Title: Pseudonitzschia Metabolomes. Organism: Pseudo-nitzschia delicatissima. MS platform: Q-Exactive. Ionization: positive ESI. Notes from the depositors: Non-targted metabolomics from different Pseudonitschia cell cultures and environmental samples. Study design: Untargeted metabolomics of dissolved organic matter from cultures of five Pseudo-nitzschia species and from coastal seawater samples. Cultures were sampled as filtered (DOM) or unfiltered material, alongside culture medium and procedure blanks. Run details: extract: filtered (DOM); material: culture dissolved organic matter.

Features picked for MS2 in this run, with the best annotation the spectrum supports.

spec = Spectrum(id="F1", rt_seconds=236, charge="1+", parent_mz=474.2909, mzs=[429.2303,393.1174,263.0437,252.9694,245.9356,235.1190,214.1232,188.0331,178.2209,177.1122,175.0974,133.0859,131.0705,113.0597,103.0392,97.0646,95.0491,89.0598,87.0442], intensities=[22,7,6,5,6,10,6,8,5,20,8,75,24,12,67,6,9,86,100], ion=["","","","","","","C14H16NO+","","","C8H17O4+","C8H15O4+","C6H13O3+","C6H11O3+","C6H9O2+","C4H7O3+","C6H9O+","C6H7O+","C4H9O2+","C4H7O2+"])
Assignment: Likely formula C20H40O11 ([M+NH4]+, ion C20H44NO11+). Estimated probability 0.93.
Possible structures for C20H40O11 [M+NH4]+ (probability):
- CCOC(=O)COCCOCCOCCOCCOCCOCCOCCOCCO (in silico) (11%)
- COC(=O)CCOCCOCCOCCOCCOCCOCCOCCOCCO (4%)
- other (85%)

spec = Spectrum(id="F2", rt_seconds=240, charge="1+", parent_mz=251.1490, mzs=[234.1127,233.1652,205.1707,205.0862,187.1123,145.1012,135.0653,131.0704,117.0910,117.0547,103.0754], intensities=[4,40,9,4,4,5,5,34,8,100,17], ion=["","","","","","","C5H11O4+ (C6H12O2 lost)","C6H11O3+ (C5H12O3 lost)","C6H13O2+ (C5H10O4 lost)","C5H9O3+ (C6H14O3 lost)","C5H11O2+ (C6H12O4 lost)"])
Assignment: Likely formula C11H22O6 ([M+H]+, ion C11H23O6+). Estimated probability 0.93.

spec = Spectrum(id="F3", rt_seconds=243, charge="1+", parent_mz=347.1241, mzs=[347.1243,329.1122,319.1288,311.1020,301.1179,289.1612,287.1026,286.1075,284.0924,283.1075,269.0922,268.0970,267.1131,259.1080,256.0967,255.1137,241.0977,240.1025,227.0817,226.0869,212.1077,198.0915,182.0816,166.0501,164.0709,138.0552,102.0550,92.0495], intensities=[100,14,9,11,28,5,30,10,4,11,15,13,5,5,5,5,26,5,3,19,3,5,12,12,8,11,5,3], ion=["C17H19N2O6+ (precursor)","C17H17N2O5+ (H2O lost)","C16H19N2O5+ (CO lost)","C17H15N2O4+ (2 H2O lost)","C16H17N2O4+ (CH2O2 lost)","","C15H15N2O4+ (C2H4O2 lost)","C16H16NO4+ (CH3NO2 lost)","C16H14NO4+ (CH5NO2 lost)","C16H15N2O3+ (CH2O2 + H2O lost)","C15H13N2O3+ (C2H6O3 lost)","C16H14NO3+ (CH5NO3 lost)","C16H15N2O2+ (CH4O4 lost)","C14H15N2O3+ (C3H4O3 lost)","C15H14NO3+ (C2H5NO3 lost)","C15H15N2O2+ (C2H4O4 lost)","C14H13N2O2+ (C3H6O4 lost)","C15H14NO2+ (C2H5NO4 lost)","C13H11N2O2+ (C4H8O4 lost)","C14H12NO2+ (C3H7NO4 lost)","C14H14NO+ (C3H5NO5 lost)","C13H12NO+ (C4H7NO5 lost)","C9H12NO3+ (C8H7NO3 lost)","C8H8NO3+ (C9H11NO3 lost)","C9H10NO2+ (C8H9NO4 lost)","C7H8NO2+","C4H8NO2+","C6H6N+"])
Assignment: Likely formula C17H18N2O6 ([M+H]+, ion C17H19N2O6+). Estimated probability 0.76.

spec = Spectrum(id="F4", rt_seconds=249, charge="1+", parent_mz=518.3171, mzs=[518.3147,473.2599,447.3495,447.1408,431.6912,429.8931,329.3106,301.1310,270.3294,235.1167,191.0907,177.1126,175.0968,147.0654,137.8573,133.0860,131.0706,113.0597,103.0391,95.0491,89.0598,87.0442,86.0529], intensities=[23,20,7,5,5,6,5,5,5,7,7,29,9,8,5,69,21,11,100,6,96,89,5], ion=["C22H48NO12+ (precursor)","C20H41O12+ (C2H7N lost)","","","","","","","","","C8H15O5+","C8H17O4+","C8H15O4+","C6H11O4+","","C6H13O3+","C6H11O3+","C6H9O2+","C4H7O3+","C6H7O+","C4H9O2+","C4H7O2+",""])
Assignment: Likely formula C22H44O12 ([M+NH4]+, ion C22H48NO12+). Class: Carboxylic acids and derivatives. Estimated probability 0.92.
Possible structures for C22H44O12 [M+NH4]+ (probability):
- CCOC(=O)COCCOCCOCCOCCOCCOCCOCCOCCOCCO (in silico) (20%)
- COC(=O)CCOCCOCCOCCOCCOCCOCCOCCOCCOCCO (3%)
- other (77%)

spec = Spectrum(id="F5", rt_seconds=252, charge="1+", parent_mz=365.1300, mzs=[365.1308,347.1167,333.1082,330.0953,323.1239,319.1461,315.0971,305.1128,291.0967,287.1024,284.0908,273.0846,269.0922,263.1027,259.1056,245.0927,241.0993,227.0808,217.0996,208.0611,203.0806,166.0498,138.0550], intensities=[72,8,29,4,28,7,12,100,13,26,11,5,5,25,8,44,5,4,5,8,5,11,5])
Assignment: No confident match or formula.

spec = Spectrum(id="F6", rt_seconds=298, charge="1+", parent_mz=548.3278, mzs=[415.2547,177.1123,133.0860,117.0546,89.0598,87.0443], intensities=[12,21,66,22,100,15], ion=["C18H39O10+ (C5H11NO3 lost)","C8H17O4+","C6H13O3+","C5H9O3+","C4H9O2+","C4H7O2+"])
Assignment: Likely formula C23H46O13 ([M+NH4]+, ion C23H50NO13+). Class: Carboxylic acids and derivatives. Estimated probability 0.96.
Possible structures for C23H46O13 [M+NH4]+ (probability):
- O=C(O)CCOCCOCCOCCOCCOCCOCCOCCOCCOCCOCCO (20%)
- COC(=O)COCCOCCOCCOCCOCCOCCOCCOCCOCCOCCO (12%)
- O=COCCOCCOCCOCCOCCOCCOCCOCCOCCOCCOCCO (in silico) (11%)
- other (57%)

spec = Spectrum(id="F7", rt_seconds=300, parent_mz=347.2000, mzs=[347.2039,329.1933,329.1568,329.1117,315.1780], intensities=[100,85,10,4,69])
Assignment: No annotation.

spec = Spectrum(id="F8", rt_seconds=303, charge="1+", parent_mz=244.1543, mzs=[244.1516,227.1279,209.1171,191.1066,185.1174,181.1224,167.1069,163.1119,153.1274,149.0963,139.1119,135.1169,135.0805,125.0961,123.0805,121.1012,113.0598,111.0804,109.0649,107.0856,99.0441,95.0857,93.0700], intensities=[5,4,16,6,10,22,100,16,11,56,16,6,10,6,63,78,9,5,18,15,8,10,10], ion=["","C12H19O4+ (NH3 lost)","C12H17O3+ (H2O + NH3 lost)","C12H15O2+ (2 H2O + NH3 lost)","C10H17O3+ (C2H5NO lost)","C11H17O2+ (CH5NO2 lost)","C10H15O2+ (C2H7NO2 lost)","C11H15O+ (CH7NO3 lost)","C10H17O+ (C2H5NO3 lost)","C10H13O+ (C2H9NO3 lost)","C9H15O+ (C3H7NO3 lost)","C10H15+ (C2H7NO4 lost)","C9H11O+ (C3H11NO3 lost)","C8H13O+ (C4H9NO3 lost)","C8H11O+ (C4H11NO3 lost)","C9H13+ (C3H9NO4 lost)","C6H9O2+ (C6H13NO2 lost)","C7H11O+ (C5H11NO3 lost)","C7H9O+ (C5H13NO3 lost)","C8H11+ (C4H11NO4 lost)","C5H7O2+ (C7H15NO2 lost)","C7H11+ (C5H11NO4 lost)","C7H9+ (C5H13NO4 lost)"])
Assignment: The ion is C12H22NO4+. Estimated probability 1.00.

spec = Spectrum(id="F9", rt_seconds=305, charge="1+", parent_mz=610.3954, mzs=[610.3955,592.3860,574.3740,140.1070,122.0966], intensities=[93,24,4,100,12], ion=["C33H56NO9+ (precursor)","C33H54NO8+ (H2O lost)","C33H52NO7+ (2 H2O lost)","C8H14NO+","C8H12N+"])
Assignment: Tentative composition C33H56NO9+. Estimated probability 0.58.

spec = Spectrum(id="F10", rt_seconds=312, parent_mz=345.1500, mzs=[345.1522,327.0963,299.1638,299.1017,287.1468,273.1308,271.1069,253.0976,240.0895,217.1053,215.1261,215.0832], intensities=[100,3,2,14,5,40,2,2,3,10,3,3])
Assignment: Not annotated.

spec = Spectrum(id="F11", rt_seconds=317, charge="1+", parent_mz=532.3631, mzs=[532.3641,514.3529,182.1542,133.0860,127.0755,89.0598], intensities=[43,8,100,7,33,10], ion=["C31H50NO6+ (precursor)","C31H48NO5+ (H2O lost)","C11H20NO+","","C7H11O2+",""])
Assignment: Tentative composition C31H50NO6+. Estimated probability 0.81.

spec = Spectrum(id="F12", rt_seconds=319, charge="1+", parent_mz=370.2441, mzs=[177.1126,141.0912,133.0861,117.0548,115.0754,103.0753,103.0390,89.0599], intensities=[7,100,9,14,8,4,5,18], ion=["C8H17O4+ (C8H19NO4 lost)","C8H13O2+","C6H13O3+","C5H9O3+","C6H11O2+","C5H11O2+","C4H7O3+","C4H9O2+"])
Assignment: Likely formula C16H32O8 ([M+NH4]+, ion C16H36NO8+). Estimated probability 0.96.

spec = Spectrum(id="F13", rt_seconds=321, charge="1+", parent_mz=345.1086, mzs=[345.1081,327.0969,317.1136,299.1021,287.1469,285.0870,283.1077,273.1281,271.1076,243.1137,243.0766,229.0611,215.0819,206.0813], intensities=[67,8,19,100,8,4,25,5,56,9,36,10,56,9], ion=["C17H17N2O6+ (precursor)","C17H15N2O5+ (H2O lost)","C16H17N2O5+ (CO lost)","C16H15N2O4+ (CH2O2 lost)","","C15H13N2O4+ (C2H4O2 lost)","C16H15N2O3+ (CH2O3 lost)","","C15H15N2O3+ (C2H2O3 lost)","C14H15N2O2+ (C3H2O4 lost)","C13H11N2O3+ (C4H6O3 lost)","C12H9N2O3+ (C5H8O3 lost)","C12H11N2O2+ (C5H6O4 lost)","C11H12NO3+ (C6H5NO3 lost)"])
Assignment: Likely formula C17H16N2O6 ([M+H]+, ion C17H17N2O6+). Estimated probability 0.71.

spec = Spectrum(id="F14", rt_seconds=322, charge="1+", parent_mz=650.3600, mzs=[177.1129,161.0811,147.0657,133.0858,131.0704,117.0547,103.0756,103.0391,89.0598,87.0442], intensities=[5,16,10,34,5,98,5,100,53,98], ion=["C8H17O4+","C7H13O4+","C6H11O4+","C6H13O3+","C6H11O3+","C5H9O3+","C5H11O2+","C4H7O3+","C4H9O2+","C4H7O2+"])
Assignment: Likely formula C27H52O16 ([M+NH4]+, ion C27H56NO16+). Class: Carboxylic acids and derivatives. Estimated probability 0.96.
Possible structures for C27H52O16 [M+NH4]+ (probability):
- COC(=O)COCCOCCOCCOCCOCCOCCOCCOCCOCCOCCOCCOCC(=O)O (30%)
- other (70%)

spec = Spectrum(id="F15", rt_seconds=324, charge="1+", parent_mz=373.1400, mzs=[373.1394,355.1273,345.1450,317.1494,313.1181,295.1071,285.1234,267.1133,257.1288,253.0984,239.1183,225.1032,194.0818,192.0656,182.0811,180.0657,174.0547,166.0863,166.0500,164.0707,152.0707,148.0758,146.0602,138.0549,122.0601,120.0808,118.0652,94.0653], intensities=[100,2,16,19,22,2,12,3,10,4,3,3,9,34,2,11,5,5,23,19,7,42,7,12,12,8,3,6], ion=["C19H21N2O6+ (precursor)","","C18H21N2O5+ (CO lost)","C17H21N2O4+ (C2O2 lost)","C17H17N2O4+ (C2H4O2 lost)","C17H15N2O3+ (C2H6O3 lost)","C16H17N2O3+ (C3H4O3 lost)","C16H15N2O2+ (C3H6O4 lost)","C15H17N2O2+ (C4H4O4 lost)","C15H13N2O2+ (C4H8O4 lost)","C15H15N2O+ (C4H6O5 lost)","C14H13N2O+ (C5H8O5 lost)","C10H12NO3+ (C9H9NO3 lost)","C10H10NO3+ (C9H11NO3 lost)","C9H12NO3+ (C10H9NO3 lost)","C9H10NO3+ (C10H11NO3 lost)","C10H8NO2+ (C9H13NO4 lost)","C9H12NO2+","C8H8NO3+","C9H10NO2+","C8H10NO2+","C9H10NO+","C9H8NO+","C7H8NO2+","C7H8NO+","C8H10N+","C8H8N+","C6H8N+"])
Assignment: Tentative composition C19H21N2O6+. Estimated probability 0.56.

spec = Spectrum(id="F16", rt_seconds=325, charge="1+", parent_mz=290.1959, mzs=[272.1837,258.1696,249.1095,230.1169,229.1441,223.1326,168.1022,150.0912,135.1168,125.0959,113.0597,107.0856,106.0864,88.0758], intensities=[17,11,26,4,17,4,33,10,10,6,5,10,100,52], ion=["","C13H24NO4+ (CH4O lost)","","","C12H21O4+ (C2H7NO lost)","C13H19O3+ (CH9NO2 lost)","","C9H12NO+ (C5H16O4 lost)","C10H15+ (C4H13NO5 lost)","C8H13O+ (C6H15NO4 lost)","C6H9O2+ (C8H19NO3 lost)","C8H11+ (C6H17NO5 lost)","C4H12NO2+ (C10H16O3 lost)","C4H10NO+"])
Assignment: Likely formula C14H27NO5 ([M+H]+, ion C14H28NO5+). Estimated probability 0.94.
Possible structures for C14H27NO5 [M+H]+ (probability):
- O=C(O)CCCCCCCCC(=O)OCCNCCO (in silico) (11%)
- other (89%)

spec = Spectrum(id="F17", rt_seconds=326, charge="1+", parent_mz=292.1175, mzs=[292.1186,274.1076,256.0966,246.1126,228.1017], intensities=[51,24,19,100,12], ion=["C15H18NO5+ (precursor)","C15H16NO4+ (H2O lost)","C15H14NO3+ (2 H2O lost)","C14H16NO3+ (CH2O2 lost)","C14H14NO2+ (CH2O2 + H2O lost)"])
Assignment: Tentative composition C15H18NO5+. Estimated probability 0.57.

spec = Spectrum(id="F18", rt_seconds=327, charge="1+", parent_mz=352.2122, mzs=[352.2141,251.1279,233.1178,223.1332,205.1226,191.1069,187.1115,177.1269,163.1120,155.1070,102.0914,85.0649], intensities=[7,100,8,59,14,7,10,6,9,4,18,19], ion=["C19H30NO5+ (precursor)","C14H19O4+ (C5H11NO lost)","C14H17O3+ (C5H13NO2 lost)","C13H19O3+ (C6H11NO2 lost)","C13H17O2+ (C6H13NO3 lost)","C12H15O2+ (C7H15NO3 lost)","C13H15O+ (C6H15NO4 lost)","C12H17O+ (C7H13NO4 lost)","C11H15O+ (C8H15NO4 lost)","C9H15O2+ (C10H15NO3 lost)","","C5H9O+"])
Assignment: The ion is C19H30NO5+. Estimated probability 1.00.

spec = Spectrum(id="F19", rt_seconds=330, charge="1+", parent_mz=414.2703, mzs=[141.0911,133.0861,117.0547,103.0391,89.0598], intensities=[100,22,5,7,24], ion=["C8H13O2+","C6H13O3+","C5H9O3+","C4H7O3+","C4H9O2+"])
Assignment: Likely formula C18H36O9 ([M+NH4]+, ion C18H40NO9+). Estimated probability 0.95.

spec = Spectrum(id="F20", rt_seconds=332, charge="1+", parent_mz=210.1127, mzs=[210.1127,192.1021,168.1018,167.0943,165.0912,164.1072,150.0915,147.0806,138.0914,138.0551,137.0963,126.0552,124.0759,123.0805,119.0858], intensities=[39,100,5,58,7,75,24,9,4,5,4,5,10,8,5], ion=["C11H16NO3+ (precursor)","C11H14NO2+ (H2O lost)","","","C10H13O2+ (CH3NO lost)","C10H14NO+ (CH2O2 lost)","","C10H11O+ (CH5NO2 lost)","","","","","C7H10NO+ (C4H6O2 lost)","C8H11O+ (C3H5NO2 lost)","C9H11+ (C2H5NO3 lost)"])
Assignment: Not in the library, but it fragments like 5-Methylmellein (Cc1ccc(O)c2c1CC(C)OC2=O) offset by +17.0265 = +H3N. Ion formula C11H16NO3+. Treat the relationship as a lead only.
